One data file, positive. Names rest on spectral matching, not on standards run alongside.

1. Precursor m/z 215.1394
strong (>30%): 155.107 [C9H15O2+] 215.140 [C10H19N2O3+ (precursor)]
medium (5-30%): 61.040 67.055 [C5H7+] 71.013 [C3H3O2+] 81.070 [C6H9+] 85.040 [C3H5N2O+] 95.086 [C7H11+] 109.101 [C8H13+] 119.086 [C9H11+] 123.081 [C8H11O+] 137.097 [C9H13O+] 151.076 [C9H11O2+] 154.123 [C9H16NO+]
Call: Ion C10H19N2O3+, likely [M+H]+ of C10H18N2O3; structure open. (p = 0.94). It comes off at 2.1 min.
Ranked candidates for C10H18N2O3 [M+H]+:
  Dethiobiotin, CC1NC(=O)NC1CCCCCC(=O)O, p=0.33
  not listed, p=0.67

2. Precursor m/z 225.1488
strong (>30%): 85.029 [C4H5O2+] 123.117 [C9H15+]
medium (5-30%): 81.070 [C6H9+] 95.086 [C7H11+] 99.044 [C5H7O2+] 107.086 [C8H11+] 109.101 [C8H13+] 111.081 [C7H11O+] 121.101 [C9H13+] 123.081 [C8H11O+] 125.060 [C7H9O2+] 147.117 [C11H15+] 149.096 [C10H13O+] 207.138 [C13H19O2+]
Call: Ion formula C13H21O3+; adduct and structure open. (p = 1.00). It comes off at 2.2 min.

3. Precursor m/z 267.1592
strong (>30%): 99.044 [C5H7O2+] 123.081 [C8H11O+] 167.107 [C10H15O2+] 191.107 [C12H15O2+] 209.117 [C12H17O3+] 231.139 [C15H19O2+] 249.148 [C15H21O3+] 267.157 [C15H23O4+ (precursor)]
medium (5-30%): 85.065 [C5H9O+] 107.086 [C8H11+] 121.101 [C9H13+] 125.060 [C7H9O2+] 149.096 [C10H13O+] 213.127 [C15H17O+]
Call: Ion formula C15H23O4+; adduct and structure open. (p = 1.00). It comes off at 2.2 min.

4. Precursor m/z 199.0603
strong (>30%): 95.049 [C6H7O+] 140.047 [C7H8O3+•]
medium (5-30%): 93.070 99.044 107.086 111.080 123.044 [C7H7O2+] 123.081 125.024 [C6H5O3+] 135.081 153.091 155.070 [C8H11O3+] 163.076 181.086
Call: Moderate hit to Syringic acid, c1c(C(=O)O)cc(OC)c(O)c1OC; C9H10O5 as [M+H]+. The formula is firmer than the structure. (Benzenoids / Benzene and substituted derivatives). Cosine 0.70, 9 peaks. It comes off at 2.2 min.

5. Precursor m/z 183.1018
strong (>30%): 93.070 [C7H9+] 95.049 [C6H7O+] 95.086 [C7H11+] 97.065 [C6H9O+] 99.044 [C5H7O2+] 119.086 [C9H11+] 123.044 [C7H7O2+] 123.081 [C8H11O+] 125.060 [C7H9O2+] 137.096 [C9H13O+] 147.081 [C10H11O+] 165.091 [C10H13O2+] 183.102 [C10H15O3+ (precursor)]
medium (5-30%): 137.060 [C8H9O2+]
Call: Ion formula C10H15O3+; adduct and structure open. (p = 1.00). It comes off at 2.3 min.

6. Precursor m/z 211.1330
strong (>30%): 95.049 [C6H7O+] 99.044 [C5H7O2+] 133.101 [C10H13+]
medium (5-30%): 93.070 [C7H9+] 109.065 [C7H9O+] 135.081 [C9H11O+] 151.112 [C10H15O+] 153.091 [C9H13O2+] 165.091 [C10H13O2+] 169.123 [C10H17O2+] 175.113 [C12H15O+] 193.050 193.086 193.122 [C12H17O2+]
Call: Ion formula C12H19O3+; adduct and structure open. (p = 1.00). It comes off at 2.3 min.

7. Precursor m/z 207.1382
strong (>30%): 149.096 [C10H13O+] 207.138 [C13H19O2+ (precursor)]
medium (5-30%): 69.034 [C4H5O+] 95.086 [C7H11+] 105.070 [C8H9+] 107.086 [C8H11+] 109.065 [C7H9O+] 119.086 [C9H11+] 121.102 [C9H13+] 123.081 [C8H11O+] 147.117 [C11H15+] 161.133 [C12H17+] 165.128 [C11H17O+] 189.127 [C13H17O+]
Call: Ion formula C13H19O2+; adduct and structure open. (p = 1.00). It comes off at 2.3 min.

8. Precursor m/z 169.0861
strong (>30%): 79.055 [C6H7+] 81.070 [C6H9+] 95.086 [C7H11+] 123.081 [C8H11O+]
medium (5-30%): 67.055 [C5H7+] 105.070 [C8H9+] 151.076 [C9H11O2+]
weak (<5%): 55.018 93.070 109.065 [C7H9O+] 111.044 111.081 125.060 141.055
Call: Ion formula C9H13O3+; adduct and structure open. (p = 1.00). It comes off at 2.3 min.

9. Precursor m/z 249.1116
strong (>30%): 249.112 [C14H17O4+ (precursor)]
medium (5-30%): 81.070 [C6H9+] 109.065 [C7H9O+] 121.066 [C8H9O+] 131.085 [C10H11+] 141.055 [C7H9O3+] 145.102 [C11H13+] 159.081 [C11H11O+] 161.096 [C11H13O+] 173.096 [C12H13O+] 187.075 [C12H11O2+] 189.091 [C12H13O2+] 204.078 [C12H12O3+•] 231.102 [C14H15O3+]
Call: Ion formula C14H17O4+; adduct and structure open. (p = 0.99). It comes off at 2.3 min.

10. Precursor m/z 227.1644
strong (>30%): 83.049 [C5H7O+] 93.070 [C7H9+] 99.044 [C5H7O2+] 107.086 [C8H11+] 121.101 [C9H13+] 123.081 [C8H11O+] 127.075 [C7H11O2+] 133.101 [C10H13+] 151.112 [C10H15O+] 153.091 [C9H13O2+] 167.071 173.133 [C13H17+] 191.143 [C13H19O+] 209.154 [C13H21O2+]
Call: Ion C13H23O3+, likely [M+H]+ of C13H22O3; structure open. (p = 0.98). It comes off at 2.4 min.
Ranked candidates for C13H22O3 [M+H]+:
  riesling acetal, CC1=CC(O)CC(C)(C)C12CCC(C)(O)O2, p=0.06
  4,5-Dihydroblumenol A, CC(O)C=CC1(O)C(C)CC(=O)CC1(C)C, p=0.05
  not listed, p=0.89

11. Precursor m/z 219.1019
strong (>30%): 123.081 [C8H11O+] 131.086 [C10H11+] 151.075 [C9H11O2+] 159.081 [C11H11O+] 174.068 [C11H10O2+•] 189.091 [C12H13O2+] 201.091 [C13H13O2+] 219.102 [C13H15O3+ (precursor)]
medium (5-30%): 129.070 [C10H9+] 141.071 [C11H9+] 157.065 [C11H9O+] 161.097 [C11H13O+] 169.065 [C12H9O+] 191.107 [C12H15O2+]
Call: Ion formula C13H15O3+; adduct and structure open. (p = 1.00). It comes off at 2.5 min.

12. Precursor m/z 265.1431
strong (>30%): 85.065 [C5H9O+] 93.070 [C7H9+] 99.044 [C5H7O2+] 121.101 [C9H13+] 205.123 [C13H17O2+] 247.134 [C15H19O3+] 265.143 [C15H21O4+ (precursor)]
medium (5-30%): 109.065 [C7H9O+] 123.081 [C8H11O+] 159.117 [C12H15+] 165.091 [C10H13O2+] 181.086 [C10H13O3+] 207.102 [C12H15O3+] 229.123 [C15H17O2+]
Call: Ion formula C15H21O4+; adduct and structure open. (p = 1.00). It comes off at 2.7 min.

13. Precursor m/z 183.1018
strong (>30%): 95.049 [C6H7O+] 99.044 [C5H7O2+] 123.044 [C7H7O2+] 123.081 [C8H11O+] 125.060 [C7H9O2+] 137.096 [C9H13O+] 155.070 [C8H11O3+] 165.091 [C10H13O2+]
medium (5-30%): 93.070 [C7H9+] 95.086 [C7H11+] 97.065 [C6H9O+] 119.086 [C9H11+] 140.047 [C7H8O3+•] 183.102 [C10H15O3+ (precursor)]
Call: Ion formula C10H15O3+; adduct and structure open. (p = 1.00). It comes off at 2.7 min.

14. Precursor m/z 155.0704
strong (>30%): 95.049 [C6H7O+] 140.047 [C7H8O3+•]
medium (5-30%): 67.055 [C5H7+] 81.070 [C6H9+] 95.086 109.101 123.044 [C7H7O2+] 125.024 [C6H5O3+] 155.071 [C8H11O3+ (precursor)]
weak (<5%): 71.050 [C4H7O+] 97.065 [C6H9O+] 99.044 109.065 137.096
Call: Ion C8H11O3+, likely [M+H]+ of C8H10O3; structure open. (p = 0.98). It comes off at 2.8 min.
Ranked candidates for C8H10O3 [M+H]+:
  Syringol, COc1cccc(OC)c1O, p=0.27
  2,5-Dimethoxyphenol, COc1ccc(OC)c(O)c1, p=0.11
  2,4-Dimethoxyphenol, COc1ccc(O)c(OC)c1, p=0.04
  not listed, p=0.58

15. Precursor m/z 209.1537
strong (>30%): 133.101 [C10H13+] 137.096 [C9H13O+]
medium (5-30%): 81.070 [C6H9+] 107.086 [C8H11+] 109.065 [C7H9O+] 109.101 [C8H13+] 121.101 [C9H13+] 123.080 [C8H11O+] 135.081 [C9H11O+] 149.133 [C11H17+] 151.112 [C10H15O+] 165.128 [C11H17O+] 173.133 [C13H17+] 209.154 [C13H21O2+ (precursor)]
Call: Ion formula C13H21O2+; adduct and structure open. (p = 1.00). It comes off at 2.8 min.

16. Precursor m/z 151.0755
strong (>30%): 123.081 [C8H11O+]
medium (5-30%): 67.055 [C5H7+] 79.055 [C6H7+] 81.070 [C6H9+] 93.070 [C7H9+] 95.049 [C6H7O+] 95.086 [C7H11+] 105.070 [C8H9+] 107.085 [C8H11+] 109.065 [C7H9O+] 133.065 [C9H9O+] 141.055 151.076 [C9H11O2+ (precursor)]
weak (<5%): 91.055 [C7H7+]
Call: Ion formula C9H11O2+; adduct and structure open. Possibly formed in the source. (p = 1.00). It comes off at 2.9 min.

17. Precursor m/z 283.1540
strong (>30%): 99.044 [C5H7O2+] 183.102 [C10H15O3+] 283.153 [C15H23O5+ (precursor)]
medium (5-30%): 71.050 [C4H7O+] 83.049 [C5H7O+] 93.070 [C7H9+] 95.085 [C7H11+] 119.086 [C9H11+] 123.081 [C8H11O+] 125.060 [C7H9O2+] 137.096 [C9H13O+] 147.081 [C10H11O+] 155.106 [C9H15O2+] 165.091 [C10H13O2+]
Call: Ion formula C15H23O5+; adduct and structure open. (p = 0.99). It comes off at 3.0 min.
Ranked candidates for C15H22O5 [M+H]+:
  2,5,8,11,14-Pentadecanepentone, CC(=O)CCC(=O)CCC(=O)CCC(=O)CCC(C)=O, p=0.13
  4,4-bis(2-oxopropyl)nonane-2,5,8-trione, CC(=O)CCC(=O)C(CC(C)=O)(CC(C)=O)CC(C)=O, p=0.07
  not listed, p=0.80

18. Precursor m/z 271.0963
strong (>30%): 165.070 [C13H9+] 183.081 [C13H11O+] 211.076 [C14H11O2+] 271.097 [C16H15O4+ (precursor)]
medium (5-30%): 91.054 [C7H7+] 95.086 119.049 [C8H7O+] 123.080 [C8H11O+] 153.070 [C12H9+] 155.086 [C12H11+] 193.065 [C14H9O+] 193.123 221.060 [C15H9O2+] 239.071 [C15H11O3+]
Call: Ion C16H15O4+, likely [M+H]+ of C16H14O4; structure open. Likely class: Stilbenes. (p = 0.92). It comes off at 3.0 min.
Ranked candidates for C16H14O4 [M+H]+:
  COc1cc(C=Cc2ccc(O)c(C=O)c2)ccc1O, p=0.12
  COc1cc(C=Cc2ccc(O)cc2)cc(C=O)c1O (in silico), p=0.05
  not listed, p=0.83

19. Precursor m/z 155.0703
strong (>30%): 95.049 [C6H7O+] 123.044 [C7H7O2+] 140.047 [C7H8O3+•]
medium (5-30%): 67.055 [C5H7+] 81.070 [C6H9+] 95.086 97.065 [C6H9O+] 105.034 [C7H5O+] 109.065 [C7H9O+] 109.102 119.086 125.024 [C6H5O3+] 137.096 155.071 [C8H11O3+ (precursor)]
Call: Ion formula C8H11O3+; adduct and structure open. (p = 1.00). It comes off at 3.1 min.

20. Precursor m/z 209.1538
strong (>30%): 71.050 [C4H7O+] 93.070 [C7H9+] 99.044 [C5H7O2+] 99.081 [C6H11O+] 109.101 [C8H13+] 121.065 [C8H9O+] 127.076 [C7H11O2+] 133.101 [C10H13+] 149.060 151.112 [C10H15O+] 153.091 [C9H13O2+]
medium (5-30%): 83.049 [C5H7O+] 107.086 [C8H11+] 177.055
Call: Ion formula C13H21O2+; adduct and structure open. (p = 1.00). It comes off at 3.2 min.

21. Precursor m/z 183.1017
strong (>30%): 72.081 95.049 [C6H7O+] 95.086 [C7H11+] 123.044 [C7H7O2+] 123.081 [C8H11O+] 125.060 [C7H9O2+] 137.097 [C9H13O+] 155.071 [C8H11O3+] 165.091 [C10H13O2+]
medium (5-30%): 93.070 [C7H9+] 97.065 [C6H9O+] 99.044 [C5H7O2+] 140.047 [C7H8O3+•] 183.102 [C10H15O3+ (precursor)]
Call: Ion formula C10H15O3+; adduct and structure open. (p = 0.99). It comes off at 3.2 min.

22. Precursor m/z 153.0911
strong (>30%): 79.055 [C6H7+] 93.070 [C7H9+] 95.049 [C6H7O+] 107.086 [C8H11+] 111.044 [C6H7O2+] 111.081 [C7H11O+] 125.096 [C8H13O+] 135.081 [C9H11O+] 153.091 [C9H13O2+ (precursor)]
medium (5-30%): 81.070 [C6H9+] 91.054 [C7H7+] 109.065 [C7H9O+] 117.070 [C9H9+] 125.060 [C7H9O2+]
Call: Ion formula C9H13O2+; adduct and structure open. (p = 1.00). It comes off at 3.3 min.

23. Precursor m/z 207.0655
strong (>30%): 147.044 [C9H7O2+] 164.047 [C9H8O3+•] 179.071 [C10H11O3+] 207.066 [C11H11O4+ (precursor)]
medium (5-30%): 91.054 [C7H7+] 93.070 [C7H9+] 105.070 [C8H9+] 119.049 [C8H7O+] 119.086 [C9H11+] 136.052 [C8H8O2+•] 149.096 151.076 [C9H11O2+] 161.096 192.042 [C10H8O4+•]
Call: Ion formula C11H11O4+; adduct and structure open. (p = 1.00). It comes off at 3.4 min.

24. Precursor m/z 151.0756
strong (>30%): 123.081 [C8H11O+]
medium (5-30%): 67.055 [C5H7+] 79.055 [C6H7+] 81.070 [C6H9+] 91.055 [C7H7+] 93.070 [C7H9+] 95.086 [C7H11+] 105.070 [C8H9+] 107.049 [C7H7O+] 107.086 [C8H11+] 109.065 [C7H9O+] 128.019 133.102 151.076 [C9H11O2+ (precursor)]
Call: Ion formula C9H11O2+; adduct and structure open. (p = 1.00). It comes off at 3.4 min.

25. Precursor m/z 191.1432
strong (>30%): 133.101 [C10H13+]
medium (5-30%): 105.070 [C8H9+] 107.086 [C8H11+] 119.086 [C9H11+] 121.101 [C9H13+] 131.086 [C10H11+] 135.081 [C9H11O+] 137.096 [C9H13O+] 145.102 [C11H13+] 149.133 [C11H17+] 173.133 [C13H17+] 191.143 [C13H19O+ (precursor)]
weak (<5%): 69.034 [C4H5O+] 109.101 [C8H13+]
Call: Ion formula C13H19O+; adduct and structure open. (p = 1.00). It comes off at 3.4 min.

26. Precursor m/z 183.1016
strong (>30%): 95.049 [C6H7O+] 95.086 [C7H11+] 123.044 [C7H7O2+] 123.081 [C8H11O+] 125.060 [C7H9O2+] 137.096 [C9H13O+] 155.070 [C8H11O3+] 165.091 [C10H13O2+]
medium (5-30%): 72.081 81.070 [C6H9+] 93.070 [C7H9+] 97.065 [C6H9O+] 99.044 [C5H7O2+] 140.047 [C7H8O3+•]
Call: Ion formula C10H15O3+; adduct and structure open. (p = 1.00). It comes off at 3.5 min.

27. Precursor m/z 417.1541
strong (>30%): 167.071 [C9H11O3+] 181.050 [C9H9O4+] 191.071 [C11H11O3+]
medium (5-30%): 78.078 83.086 [C6H11+] 103.055 [C8H7+] 131.050 [C9H7O+] 145.064 163.075 [C10H11O2+] 173.060 [C11H9O2+] 233.081 [C13H13O4+] 312.297 312.325 417.154 [C22H25O8+ (precursor)]
Call: Ion formula C22H25O8+; adduct and structure open. Likely class: Furanoid lignans. (p = 1.00). It comes off at 3.5 min.

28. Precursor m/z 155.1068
strong (>30%): 67.055 [C5H7+] 71.086 [C5H11+] 85.029 [C4H5O2+] 95.086 [C7H11+] 109.101 [C8H13+]
medium (5-30%): 55.055 [C4H7+] 71.050 [C4H7O+] 81.070 [C6H9+] 93.070 [C7H9+] 95.049 [C6H7O+] 99.081 [C6H11O+] 119.086 [C9H11+] 127.112 [C8H15O+] 137.096 [C9H13O+]
Call: Ion formula C9H15O2+; adduct and structure open. (p = 1.00). It comes off at 3.5 min.

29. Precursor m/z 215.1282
strong (>30%): 123.081 [C8H11O+] 151.076 [C9H11O2+]
medium (5-30%): 79.055 [C6H7+] 81.070 [C6H9+] 95.086 [C7H11+] 105.070 [C8H9+] 133.065 [C9H9O+] 133.101 [C10H13+] 141.091 [C8H13O2+] 197.118 [C11H17O3+]
weak (<5%): 107.086 109.101 [C8H13+] 151.111 [C10H15O+] 169.086 [C9H13O3+]
Call: Ion formula C11H19O4+; adduct and structure open. (p = 1.00). It comes off at 3.6 min.

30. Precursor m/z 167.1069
strong (>30%): 81.070 [C6H9+] 84.960 85.065 [C5H9O+] 93.070 [C7H9+] 107.086 [C8H11+] 109.065 [C7H9O+] 121.101 [C9H13+] 149.097 [C10H13O+] 167.107 [C10H15O2+ (precursor)]
medium (5-30%): 79.054 [C6H7+] 95.086 [C7H11+] 123.044 [C7H7O2+] 125.096 [C8H13O+] 149.060
Call: Ion formula C10H15O2+; adduct and structure open. (p = 1.00). It comes off at 3.8 min.

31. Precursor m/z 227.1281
strong (>30%): 97.101 [C7H13+] 107.086 [C8H11+] 109.101 [C8H13+] 123.081 [C8H11O+] 125.096 [C8H13O+] 127.112 [C8H15O+] 151.112 [C10H15O+] 209.154 227.128 [C12H19O4+ (precursor)]
medium (5-30%): 67.055 [C5H7+] 71.050 [C4H7O+] 93.070 [C7H9+] 167.070 [C9H11O3+] 189.113 [C9H17O4+]
Call: Ion formula C12H19O4+; adduct and structure open. Possibly formed in the source. (p = 1.00). It comes off at 3.8 min.

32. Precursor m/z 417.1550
strong (>30%): 167.071 [C9H11O3+] 181.050 [C9H9O4+] 191.071 [C11H11O3+]
medium (5-30%): 107.049 [C7H7O+] 131.049 [C9H7O+] 163.076 [C10H11O2+] 173.060 [C11H9O2+] 233.081 [C13H13O4+] 235.095 387.144 [C21H23O7+] 417.156 [C22H25O8+ (precursor)]
weak (<5%): 123.045 [C7H7O2+] 145.065 [C10H9O+] 193.086
Call: Ion formula C22H25O8+; adduct and structure open. Likely class: Furanoid lignans. (p = 1.00). It comes off at 3.8 min.

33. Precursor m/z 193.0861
strong (>30%): 105.070 [C8H9+] 133.065 [C9H9O+] 161.060 [C10H9O2+]
medium (5-30%): 93.070 [C7H9+] 107.086 [C8H11+] 115.055 [C9H7+] 119.086 [C9H11+] 133.101 135.081 [C9H11O+] 135.117 147.117 157.102 175.149 193.086 [C11H13O3+ (precursor)]
Call: Ion formula C11H13O3+; adduct and structure open. (p = 1.00). It comes off at 3.9 min.

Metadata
Sample origin: Homo sapiens
MS platform: Q Exactive
Material: skin swab
Title: Pharm vs Control Skin study
